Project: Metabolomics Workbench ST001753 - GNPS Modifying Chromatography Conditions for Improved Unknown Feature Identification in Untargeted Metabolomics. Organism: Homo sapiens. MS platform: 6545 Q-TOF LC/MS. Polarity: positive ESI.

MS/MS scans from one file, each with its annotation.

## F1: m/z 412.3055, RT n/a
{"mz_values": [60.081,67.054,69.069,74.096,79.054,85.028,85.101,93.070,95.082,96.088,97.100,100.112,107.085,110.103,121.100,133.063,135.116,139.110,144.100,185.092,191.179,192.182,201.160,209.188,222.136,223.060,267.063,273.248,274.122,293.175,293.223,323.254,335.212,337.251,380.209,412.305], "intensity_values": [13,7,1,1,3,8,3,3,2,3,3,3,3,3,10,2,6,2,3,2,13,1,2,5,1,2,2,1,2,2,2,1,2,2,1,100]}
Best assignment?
Lipid: CAR 16:2;O (C23H41NO5, [M+H]+).
Fragment ions: 412.305 C23H42NO5+ precursor | 191.179 C14H23+ | 135.116 C10H15+ | 121.100 C9H13+ | 107.085 C8H11+ | 100.112 C6H14N+ | 97.100 C7H13+ | 93.070 C7H9+ | 85.101 C6H13+ | 85.028 C4H5O2+ | 79.054 C6H7+ | 74.096 C4H12N+ | 69.069 C5H9+ | 67.054 C5H7+ | 60.081 C3H10N+

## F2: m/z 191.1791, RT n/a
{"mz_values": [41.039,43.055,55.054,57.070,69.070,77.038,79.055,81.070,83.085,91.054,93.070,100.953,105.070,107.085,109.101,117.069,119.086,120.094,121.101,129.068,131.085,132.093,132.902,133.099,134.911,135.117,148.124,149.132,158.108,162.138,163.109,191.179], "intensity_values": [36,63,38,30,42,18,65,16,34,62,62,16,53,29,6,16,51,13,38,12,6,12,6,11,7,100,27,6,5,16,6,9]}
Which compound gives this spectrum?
Ion formula C14H23+; adduct and structure open. Confidence 0.98.
Fragment ions: 191.179 C14H23+ precursor | 149.132 C11H17+ | 148.124 C11H16+• | 135.117 C10H15+ | 121.101 C9H13+ | 119.086 C9H11+ | 109.101 C8H13+ | 107.085 C8H11+ | 105.070 C8H9+ | 93.070 C7H9+ | 91.054 C7H7+ | 83.085 C6H11+ | 81.070 C6H9+ | 79.055 C6H7+ | 77.038 C6H5+ | 69.070 C5H9+ | 57.070 C4H9+ | 55.054 C4H7+ | 43.055 C3H7+ | 41.039 C3H5+

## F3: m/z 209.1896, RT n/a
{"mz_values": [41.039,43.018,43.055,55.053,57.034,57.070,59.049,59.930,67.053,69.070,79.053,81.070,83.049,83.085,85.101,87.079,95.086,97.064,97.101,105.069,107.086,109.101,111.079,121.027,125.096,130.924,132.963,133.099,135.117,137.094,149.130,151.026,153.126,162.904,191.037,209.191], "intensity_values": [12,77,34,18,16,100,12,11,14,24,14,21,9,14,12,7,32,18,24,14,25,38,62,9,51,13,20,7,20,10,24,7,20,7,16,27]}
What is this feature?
Ion C14H25O+, likely [M+H]+ of C14H24O; structure open. Confidence 0.91.
Fragment ions: 209.191 C14H25O+ precursor | 153.126 C10H17O+ | 135.117 C10H15+ | 125.096 C8H13O+ | 111.079 C7H11O+ | 109.101 C8H13+ | 107.086 C8H11+ | 105.069 C8H9+ | 97.101 C7H13+ | 97.064 C6H9O+ | 95.086 C7H11+ | 85.101 C6H13+ | 83.085 C6H11+ | 83.049 C5H7O+ | 81.070 C6H9+ | 79.053 C6H7+ | 69.070 C5H9+ | 59.049 C3H7O+ | 57.070 C4H9+ | 57.034 C3H5O+ | 43.055 C3H7+ | 43.018 C2H3O+ | 41.039 C3H5+

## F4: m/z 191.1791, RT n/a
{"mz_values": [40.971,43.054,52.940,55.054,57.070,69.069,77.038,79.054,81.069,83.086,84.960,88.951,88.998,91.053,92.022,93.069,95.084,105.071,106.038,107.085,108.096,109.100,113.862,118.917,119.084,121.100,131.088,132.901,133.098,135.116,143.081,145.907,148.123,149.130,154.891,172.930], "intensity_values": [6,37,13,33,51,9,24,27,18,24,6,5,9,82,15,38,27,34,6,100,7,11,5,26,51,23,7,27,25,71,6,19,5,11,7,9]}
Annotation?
Ion formula C14H23+; adduct and structure open. Confidence 1.00.
Fragment ions: 135.116 C10H15+ | 109.100 C8H13+ | 107.085 C8H11+ | 93.069 C7H9+ | 91.053 C7H7+ | 83.086 C6H11+ | 81.069 C6H9+ | 79.054 C6H7+ | 77.038 C6H5+ | 57.070 C4H9+ | 55.054 C4H7+ | 43.054 C3H7+

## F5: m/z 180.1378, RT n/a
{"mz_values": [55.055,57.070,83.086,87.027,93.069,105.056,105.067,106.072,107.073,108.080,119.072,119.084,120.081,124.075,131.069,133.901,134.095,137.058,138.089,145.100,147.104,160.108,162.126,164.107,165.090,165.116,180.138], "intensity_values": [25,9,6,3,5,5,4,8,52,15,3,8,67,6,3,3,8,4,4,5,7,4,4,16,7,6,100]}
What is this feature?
Ion formula C11H18NO+; adduct and structure open. Confidence 0.99.
Fragment ions: 180.138 C11H18NO+ precursor | 164.107 C10H14NO+ | 145.100 C11H13+ | 124.075 C7H10NO+ | 120.081 C8H10N+ | 108.080 C7H10N+ | 107.073 C7H9N+• | 93.069 C7H9+ | 83.086 C6H11+ | 57.070 C4H9+ | 55.055 C4H7+

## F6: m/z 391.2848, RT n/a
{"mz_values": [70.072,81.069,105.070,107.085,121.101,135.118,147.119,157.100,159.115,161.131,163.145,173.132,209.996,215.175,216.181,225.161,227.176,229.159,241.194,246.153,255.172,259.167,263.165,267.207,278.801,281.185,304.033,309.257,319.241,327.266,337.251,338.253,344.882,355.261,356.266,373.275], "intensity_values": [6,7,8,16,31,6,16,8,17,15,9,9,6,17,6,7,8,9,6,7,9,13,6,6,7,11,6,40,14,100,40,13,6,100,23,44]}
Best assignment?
Ion formula C24H39O4+; adduct and structure open. Confidence 0.99.
Fragment ions: 355.261 C24H35O2+ | 337.251 C24H33O+ | 319.241 C24H31+ | 309.257 C23H33+ | 241.194 C18H25+ | 173.132 C13H17+ | 159.115 C12H15+ | 121.101 C9H13+ | 107.085 C8H11+ | 105.070 C8H9+ | 81.069 C6H9+

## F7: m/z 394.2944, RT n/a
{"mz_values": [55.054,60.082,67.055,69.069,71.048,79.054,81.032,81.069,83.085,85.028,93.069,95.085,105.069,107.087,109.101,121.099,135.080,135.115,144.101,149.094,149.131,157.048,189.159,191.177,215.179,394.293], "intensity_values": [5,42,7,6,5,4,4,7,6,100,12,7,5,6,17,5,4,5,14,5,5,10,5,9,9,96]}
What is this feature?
Ion formula C23H40NO4+; adduct and structure open. Class: Fatty Acyls. Confidence 1.00.
Fragment ions: 394.293 C23H40NO4+ precursor | 215.179 C16H23+ | 157.048 C7H9O4+ | 144.101 C7H14NO2+ | 135.080 C9H11O+ | 109.101 C8H13+ | 105.069 C8H9+ | 95.085 C7H11+ | 93.069 C7H9+ | 85.028 C4H5O2+ | 83.085 C6H11+ | 81.069 C6H9+ | 81.032 C5H5O+ | 79.054 C6H7+ | 71.048 C4H7O+ | 69.069 C5H9+ | 60.082 C3H10N+ | 55.054 C4H7+

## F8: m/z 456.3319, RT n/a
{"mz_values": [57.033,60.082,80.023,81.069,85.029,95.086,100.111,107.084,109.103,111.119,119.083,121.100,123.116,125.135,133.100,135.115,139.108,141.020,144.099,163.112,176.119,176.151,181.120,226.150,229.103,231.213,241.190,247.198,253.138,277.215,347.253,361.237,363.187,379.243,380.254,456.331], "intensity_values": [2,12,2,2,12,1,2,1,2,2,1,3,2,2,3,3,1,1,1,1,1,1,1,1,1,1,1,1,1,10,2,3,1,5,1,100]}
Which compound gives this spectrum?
[M+H]+ of CAR 18:2;O2, C25H45NO6 (rule-based lipid annotation).
Fragment ions: 456.331 C25H46NO6+ precursor | 361.237 C22H33O4+ | 277.215 C18H29O2+ | 163.112 C11H15O+ | 123.116 C9H15+ | 100.111 C6H14N+ | 95.086 C7H11+ | 85.029 C4H5O2+ | 81.069 C6H9+ | 57.033 C3H5O+
